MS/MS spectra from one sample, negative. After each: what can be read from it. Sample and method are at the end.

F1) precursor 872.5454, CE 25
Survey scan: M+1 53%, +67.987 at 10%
++++ > 70 % | 327.2329 [C22H31O2-] / 812.5250 [C47H75NO8P- (C2H4O2 lost)]
+++ 30–70 % | 277.2168 [C18H29O2-]
++ 10–30 % | 279.2336 [C18H31O2-] / 281.2267 [C21H29-] / 283.2426 [C21H31-] / 301.2100 / 303.2338 / 502.2943 [C25H45NO7P-]
+ ≤ 10 % | 110.9331 / 168.0434 [C4H11NO4P-] / 177.9130 / 325.2200 / 504.3057
phosphatidylcholine; PC 18:3_22:6; C48H78NO8P; [M+HCOO]-. It comes off at 6.9 min.

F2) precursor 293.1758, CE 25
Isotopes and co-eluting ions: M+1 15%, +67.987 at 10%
++++ > 70 % | 236.1051 [C13H16O4-•]
+++ 30–70 % | 221.1543 [C14H21O2- (C3H4O2 lost)] / 293.1772 [C17H25O4- precursor]
++ 10–30 % | 220.1461 [C14H20O2-•]
+ ≤ 10 % | 193.1592 [C13H21O-] / 221.1292 / 236.0773 / 249.1869
Ion formula C17H25O4-; adduct and structure open. (p = 1.00). It comes off at 7.0 min.

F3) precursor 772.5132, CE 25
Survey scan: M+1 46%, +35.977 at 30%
++++ > 70 % | 712.4945
+++ 30–70 % | 227.2010 [C14H27O2-] / 251.2017 [C16H27O2-] / 255.2320 [C16H31O2-] / 277.2168 [C18H29O2-]
++ 10–30 % | 104.9517 / 110.9398 / 113.8852 / 154.1609 [C10H20N-] / 253.2170 [C16H29O2-] / 279.2335 [C18H31O2-] / 301.1990 / 301.2387 [C17H33O4-]
Level 3: PC 32:3 | C40H74NO8P | [M+HCOO]-. It comes off at 7.0 min.

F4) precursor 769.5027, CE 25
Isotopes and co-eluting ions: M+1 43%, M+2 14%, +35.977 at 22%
++++ > 70 % | 255.2323 [C16H31O2-] / 303.2325 [C20H31O2-] / 769.4994 [C42H74O10P- precursor]
+++ 30–70 % | 279.2330 [C18H31O2-]
++ 10–30 % | 120.0398 / 126.9416 / 148.9208 / 301.2302 / 658.6819
Ion C42H74O10P-, likely [M-H]- of C42H75O10P; structure open. (p = 0.95). It comes off at 7.0 min.

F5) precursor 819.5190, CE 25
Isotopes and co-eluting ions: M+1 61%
++++ > 70 % | 281.2484 [C18H33O2-]
+++ 30–70 % | 327.2327 [C22H31O2-] / 819.5180 [C46H76O10P- precursor]
++ 10–30 % | 283.2428 [C21H31-]
+ ≤ 10 % | 152.9947 [C3H6O5P-] / 227.1189 / 227.1410 / 279.2324 [C18H31O2-] / 281.2130 / 301.2188 / 329.2469 / 463.2284 / 537.2573 / 555.2738 / 596.7295
Fragments are those of a phosphatidylglycerol (or its isomer BMP). Mass fits PG 18:1_22:6, C46H77O10P, as [M-H]-. It comes off at 7.0 min.

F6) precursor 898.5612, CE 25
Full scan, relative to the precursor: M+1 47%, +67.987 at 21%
++++ > 70 % | 303.2320 [C20H31O2-] / 327.2334 [C22H31O2-] / 838.5419
+++ 30–70 % | 283.2437 [C21H31-]
++ 10–30 % | 301.2020 [C16H29O5-] / 301.2387 [C17H33O4-] / 528.3097 [C27H47NO7P-]
+ ≤ 10 % | 91.8710 / 128.1533 / 176.0636 / 225.7486 / 834.4991 / 853.9312 / 879.6659
Lipid: PC 20:4_22:6 (C50H80NO8P, [M+HCOO]-). It comes off at 7.0 min.

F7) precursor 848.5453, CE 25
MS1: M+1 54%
++++ > 70 % | 303.2327 [C20H31O2-] / 788.5242 [C45H75NO8P- (C2H4O2 lost)]
+++ 30–70 % | 277.2171 [C18H29O2-]
++ 10–30 % | 279.2328 [C18H31O2-] / 301.2173 [C20H29O2-]
+ ≤ 10 % | 168.0422 [C4H11NO4P-] / 224.0686 / 257.2266 [C19H29-] / 259.2429 [C19H31-] / 502.2934 [C25H45NO7P-] / 504.3097
Lipid: PC 38:7 (C46H78NO8P, [M+HCOO]-). It comes off at 7.0 min.

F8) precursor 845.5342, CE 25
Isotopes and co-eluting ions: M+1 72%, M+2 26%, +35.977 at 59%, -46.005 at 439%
++++ > 70 % | 303.2319 [C20H31O2-] / 331.2643 [C22H35O2-] / 845.5330 [C48H78O10P- precursor]
+++ 30–70 % | 301.2137 / 305.2486 [C20H33O2-] / 329.2478 [C22H33O2-]
++ 10–30 % | 222.1370 / 307.2650 / 327.2331 [C22H31O2-] / 615.7365 / 719.8679
Ion formula C48H78O10P-; adduct and structure open. (p = 1.00). It comes off at 7.0 min.

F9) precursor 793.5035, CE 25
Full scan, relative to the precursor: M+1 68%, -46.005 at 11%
++++ > 70 % | 303.2326 [C20H31O2-] / 793.5035 [C44H74O10P- precursor]
+++ 30–70 % | 279.2327 [C18H31O2-]
++ 10–30 % | 259.2426 [C19H31-]
+ ≤ 10 % | 103.0519 / 152.9950 [C3H6O5P-] / 171.0056 [C3H8O6P-] / 230.2148 / 278.1887 / 301.2349 / 484.4442 / 489.2647
Head-group and chain ions give phosphatidylglycerol (or its isomer BMP): PG 18:2_20:4, C44H75O10P, [M-H]-. It comes off at 7.1 min.

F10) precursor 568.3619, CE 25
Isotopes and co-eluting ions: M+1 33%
++++ > 70 % | 283.2635 [C18H35O2-] / 508.3418 [C25H51NO7P- (C2H4O2 lost)]
+++ 30–70 % | 301.2088
++ 10–30 % | 481.8220 / 560.1281
LPC 18:0, C26H54NO7P, [M+HCOO]-; lysophosphatidylcholine by its class-specific fragments. It comes off at 7.1 min.

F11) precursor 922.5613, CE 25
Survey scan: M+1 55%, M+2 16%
++++ > 70 % | 327.2328 [C22H31O2-]
+++ 30–70 % | 283.2429 [C21H31-] / 862.5397 [C51H77NO8P- (C2H4O2 lost)]
++ 10–30 % | 552.3094 [C29H47NO7P-]
+ ≤ 10 % | 168.0421 [C4H11NO4P-] / 224.0683 / 229.1959 [C17H25-] / 534.3000
Fragments are those of a phosphatidylcholine. Mass fits PC 22:6_22:6, C52H80NO8P, as [M+HCOO]-. It comes off at 7.1 min.

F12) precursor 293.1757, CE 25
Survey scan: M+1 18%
++++ > 70 % | 236.1051 [C13H16O4-•]
+++ 30–70 % | 221.1542 [C14H21O2- (C3H4O2 lost)] / 293.1766 [C17H25O4- precursor]
++ 10–30 % | 220.1463 [C14H20O2-•]
+ ≤ 10 % | 193.1596 [C13H21O-] / 221.1293 / 236.0774 / 236.1329 / 249.1868 [C16H25O2- (CO2 lost)]
Ion formula C17H25O4-; adduct and structure open. (p = 1.00). It comes off at 7.1 min.

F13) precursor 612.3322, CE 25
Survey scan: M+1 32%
++++ > 70 % | 480.2990
+++ 30–70 % | 301.2040 [C19H27NO2-•] / 327.2308 [C15H36O5P-] / 552.3079 [C29H47NO7P- (C2H4O2 lost)]
++ 10–30 % | 78.1133 / 110.9324 / 153.9183 / 313.1566 [C16H26O4P-] / 319.7363 / 514.8115
LPC 22:6, C30H50NO7P, [M+HCOO]-; lysophosphatidylcholine by its class-specific fragments. It comes off at 7.1 min.

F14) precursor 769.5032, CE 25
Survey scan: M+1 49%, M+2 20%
++++ > 70 % | 279.2328 [C18H31O2-]
+++ 30–70 % | 769.5026 [C42H74O10P- precursor]
+ ≤ 10 % | 152.9950 [C3H6O5P-] / 255.2313 / 301.2202 / 303.2335 / 489.2603 / 507.2730
[M-H]- of PG 18:2_18:2, C42H75O10P (rule-based lipid annotation). It comes off at 7.1 min.

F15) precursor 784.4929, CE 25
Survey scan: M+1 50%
++++ > 70 % | 277.2172 [C18H29O2-] / 327.2327 [C22H31O2-]
+++ 30–70 % | 279.2328 [C18H31O2-] / 281.2270 [C21H29-] / 283.2426 [C21H31-] / 784.4930 [C45H71NO8P- precursor]
++ 10–30 % | 140.0111 [C2H7NO4P-] / 196.0369 [C5H11NO5P-] / 303.2329 [C20H31O2-] / 325.2170 [C22H29O2-] / 474.2638 [C30H36NO4-] / 476.2768 [C23H43NO7P-]
+ ≤ 10 % | 175.1492 / 227.1788 / 229.1955 [C17H25-] / 277.2528 / 301.2179 [C20H29O2-] / 456.2578
[M-H]- of PE 18:3_22:6, C45H72NO8P (rule-based lipid annotation). It comes off at 7.1 min.

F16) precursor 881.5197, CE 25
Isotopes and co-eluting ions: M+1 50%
++++ > 70 % | 881.5187 [C47H78O13P- precursor]
++ 10–30 % | 241.0116 [C6H10O8P-] / 255.2326 [C16H31O2-] / 327.2328 [C22H31O2-] / 391.2261 [C19H36O6P-] / 553.2797
+ ≤ 10 % | 78.9581 [O3P-] / 97.9455 / 97.9522 / 102.9557 / 152.9952 [C3H6O5P-] / 223.0013 [C6H8O7P-] / 259.0216 [C6H12O9P-] / 283.2427 [C21H31-] / 297.0391 / 301.2297 / 571.2908 [C32H43O9-] / 625.2827
Fragments are those of a phosphatidylinositol. Mass fits PI 16:0_22:6, C47H79O13P, as [M-H]-. It comes off at 7.1 min.

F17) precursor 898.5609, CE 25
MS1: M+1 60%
++++ > 70 % | 327.2335 [C22H31O2-] / 838.5377 [C49H77NO8P- (C2H4O2 lost)]
+++ 30–70 % | 303.2332 [C20H31O2-]
++ 10–30 % | 89.9314 / 100.8498 / 148.1072 / 149.8898 / 224.7825 / 260.3050 / 283.2452 / 305.2493 [C20H33O2-] / 325.2173 [C22H29O2-] / 557.2934 / 837.2547
Level 3: PC 20:4_22:6 | C50H80NO8P | [M+HCOO]-. It comes off at 7.1 min.

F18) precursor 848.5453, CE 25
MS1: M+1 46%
++++ > 70 % | 303.2328 [C20H31O2-] / 788.5245 [C45H75NO8P- (C2H4O2 lost)]
+++ 30–70 % | 277.2173 [C18H29O2-]
++ 10–30 % | 279.2330 [C18H31O2-] / 301.2171 [C20H29O2-] / 502.2923 [C25H45NO7P-]
+ ≤ 10 % | 168.0423 [C4H11NO4P-] / 224.0690 [C7H15NO5P-] / 257.2273 [C19H29-] / 259.2430 [C19H31-] / 504.3139 / 788.3551
Fragments are those of a phosphatidylcholine. Mass fits PC 38:7, C46H78NO8P, as [M+HCOO]-. It comes off at 7.1 min.

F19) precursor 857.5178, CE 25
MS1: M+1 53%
++++ > 70 % | 857.5190 [C45H78O13P- precursor]
++ 10–30 % | 152.9945 / 241.0121 [C6H10O8P-] / 277.2175 [C18H29O2-] / 279.2328 [C18H31O2-] / 797.5221
+ ≤ 10 % | 106.8867 / 131.9761 / 281.2468 / 327.2318 [C22H31O2-] / 601.2098
phosphatidylinositol; PI 36:4; C45H79O13P; [M-H]-. It comes off at 7.2 min.

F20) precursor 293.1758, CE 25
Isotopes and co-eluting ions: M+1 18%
++++ > 70 % | 221.1542 [C14H21O2- (C3H4O2 lost)] / 236.1050 [C13H16O4-•]
+++ 30–70 % | 293.1770 [C17H25O4- precursor]
++ 10–30 % | 220.1458 [C14H20O2-•]
+ ≤ 10 % | 193.1598 [C13H21O-] / 236.0771 / 249.1861 [C16H25O2- (CO2 lost)]
Ion formula C17H25O4-; adduct and structure open. (p = 1.00). It comes off at 7.2 min.

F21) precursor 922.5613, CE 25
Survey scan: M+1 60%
++++ > 70 % | 327.2324 [C22H31O2-]
+++ 30–70 % | 283.2432 [C21H31-] / 862.5381 [C51H77NO8P- (C2H4O2 lost)]
++ 10–30 % | 552.3071
+ ≤ 10 % | 153.1283 [C10H17O-] / 301.2036 / 301.2432 / 327.1904 / 358.8774 / 770.5024 / 785.0030
Fragments are those of a phosphatidylcholine. Mass fits PC 22:6_22:6, C52H80NO8P, as [M+HCOO]-. It comes off at 7.2 min.

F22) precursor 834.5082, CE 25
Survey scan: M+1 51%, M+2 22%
++++ > 70 % | 327.2328 [C22H31O2-]
+++ 30–70 % | 283.2427 [C21H31-]
++ 10–30 % | 524.2788 / 834.5075 [C49H73NO8P- precursor]
+ ≤ 10 % | 140.0104 / 196.0375 [C5H11NO5P-] / 229.1947 / 506.2667
Lipid: PE 22:6_22:6 (C49H74NO8P, [M-H]-). It comes off at 7.2 min.

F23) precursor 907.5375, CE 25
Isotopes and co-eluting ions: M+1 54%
++++ > 70 % | 907.5339 [C49H80O13P- precursor]
++ 10–30 % | 241.0111 [C6H10O8P-] / 281.2483 [C18H33O2-] / 327.2322 [C22H31O2-] / 579.2950 [C27H48O11P-]
+ ≤ 10 % | 152.9953 [C3H6O5P-] / 223.0008 [C6H8O7P-] / 279.2334 [C18H31O2-] / 283.2426 [C21H31-] / 301.2086 / 417.2419 / 503.4203 / 771.4981 [C45H72O8P-] / 865.8088
Head-group and chain ions give phosphatidylinositol: PI 18:1_22:6, C49H81O13P, [M-H]-. It comes off at 7.2 min.

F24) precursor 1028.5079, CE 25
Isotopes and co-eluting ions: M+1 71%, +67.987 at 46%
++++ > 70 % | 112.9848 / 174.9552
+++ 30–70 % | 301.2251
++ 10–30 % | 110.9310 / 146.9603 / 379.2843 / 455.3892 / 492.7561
No confident match or formula. It comes off at 7.2 min.

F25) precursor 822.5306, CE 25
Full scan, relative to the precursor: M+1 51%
++++ > 70 % | 327.2330 [C22H31O2-] / 762.5081 [C43H73NO8P- (C2H4O2 lost)]
+++ 30–70 % | 227.2014 [C14H27O2-] / 283.2418
++ 10–30 % | 452.2787 [C21H43NO7P-] / 822.5344 [C45H77NO10P- precursor]
+ ≤ 10 % | 224.0697 [C7H15NO5P-] / 229.1964 [C17H25-] / 279.2330 [C18H31O2-] / 281.2489 [C18H33O2-] / 301.2157 / 303.2315 / 327.2769 / 329.2484 [C22H33O2-] / 331.2651 / 332.2673 / 434.2646 / 762.6653
Head-group and chain ions give phosphatidylcholine: PC 14:0_22:6, C44H76NO8P, [M+HCOO]-. It comes off at 7.2 min.

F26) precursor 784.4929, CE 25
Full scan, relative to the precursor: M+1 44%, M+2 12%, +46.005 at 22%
++++ > 70 % | 277.2173 [C18H29O2-] / 327.2324 [C22H31O2-]
+++ 30–70 % | 279.2331 [C18H31O2-] / 283.2414 / 784.4930 [C45H71NO8P- precursor]
++ 10–30 % | 301.2174 [C20H29O2-] / 325.2160 [C22H29O2-] / 474.2630 [C23H41NO7P-]
+ ≤ 10 % | 97.1349 / 215.8081 / 281.2264 [C21H29-]
Ion C45H71NO8P-, likely [M-H]- of C45H72NO8P; structure open. (p = 0.98). It comes off at 7.2 min.

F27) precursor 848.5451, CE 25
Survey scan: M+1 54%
++++ > 70 % | 327.2328 [C22H31O2-] / 788.5241 [C45H75NO8P- (C2H4O2 lost)]
+++ 30–70 % | 253.2171 [C16H29O2-] / 283.2431 [C21H31-]
++ 10–30 % | 478.2941 [C23H45NO7P-]
+ ≤ 10 % | 168.0420 [C4H11NO4P-] / 224.0697 / 229.1959 [C17H25-] / 460.2847
Fragments are those of a phosphatidylcholine. Mass fits PC 16:1_22:6, C46H78NO8P, as [M+HCOO]-. Double-bond positions are not determined. It comes off at 7.3 min.

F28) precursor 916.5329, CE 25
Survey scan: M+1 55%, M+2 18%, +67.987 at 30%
++++ > 70 % | 112.9847 [C2H2NaO4-]
+ ≤ 10 % | 788.5328
Ion formula C48H80NNaO12P-; adduct and structure open. This ion alone may not settle the call. (p = 0.98). It comes off at 7.3 min.

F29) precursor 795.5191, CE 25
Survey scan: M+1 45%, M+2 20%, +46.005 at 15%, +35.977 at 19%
++++ > 70 % | 281.2485 [C18H33O2-] / 303.2327 [C20H31O2-]
+++ 30–70 % | 795.5205 [C44H76O10P- precursor]
+ ≤ 10 % | 152.9948 [C3H6O5P-] / 259.2446 / 269.3233 / 301.2113 / 301.2437 / 303.8972 / 620.3433
Level 3: PG 18:1_20:4 | C44H77O10P | [M-H]-. It comes off at 7.3 min.

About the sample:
Source: Mus musculus
Instrument: Thermo Q Exactive Plus Orbitrap
Preparation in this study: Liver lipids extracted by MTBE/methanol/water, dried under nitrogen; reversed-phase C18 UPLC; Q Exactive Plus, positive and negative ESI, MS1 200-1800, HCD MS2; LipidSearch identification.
This injection: treatment: 24 h fasting then N-acetylcysteine; method: negative mode, reversed phase C18; time: 3 h NAC; material: liver; genotype: wild type
Study: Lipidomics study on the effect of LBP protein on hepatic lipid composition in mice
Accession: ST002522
